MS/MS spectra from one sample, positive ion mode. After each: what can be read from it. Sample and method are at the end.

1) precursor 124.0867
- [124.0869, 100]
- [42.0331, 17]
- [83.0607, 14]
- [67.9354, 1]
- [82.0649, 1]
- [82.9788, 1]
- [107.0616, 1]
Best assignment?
Ion formula C6H10N3+; adduct and structure open. RT = 12.7 min.
Fragment ions: 42.0331: C2H4N+ loss of C4H6N2; 82.0649: C5H8N+ loss of CH2N2; 83.0607: C4H7N2+ loss of C2H3N; 124.0869: C6H10N3+ precursor

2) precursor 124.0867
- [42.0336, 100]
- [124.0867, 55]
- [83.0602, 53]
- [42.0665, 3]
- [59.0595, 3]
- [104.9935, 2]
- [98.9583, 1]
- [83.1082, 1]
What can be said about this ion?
Ion formula C6H10N3+; adduct and structure open. RT = 12.7 min.
Fragment ions: 42.0336: C2H4N+ loss of C4H6N2; 83.0602: C4H7N2+ loss of C2H3N; 124.0867: C6H10N3+ precursor

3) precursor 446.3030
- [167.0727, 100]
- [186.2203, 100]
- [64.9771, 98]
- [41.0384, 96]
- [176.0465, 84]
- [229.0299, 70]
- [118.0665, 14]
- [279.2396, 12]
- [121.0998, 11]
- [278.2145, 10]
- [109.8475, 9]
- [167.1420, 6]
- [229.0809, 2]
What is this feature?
Not annotated. RT = 12.8 min

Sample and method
Organism: Aspergillus section Flavi
Acquired on: Agilent Quadrupole Time-of-Flight LC/MS
Time: 7 days
Material: agar culture plugs
Extract: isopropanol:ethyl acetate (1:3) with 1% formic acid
Medium: Czapek yeast agar (CYA)
Project: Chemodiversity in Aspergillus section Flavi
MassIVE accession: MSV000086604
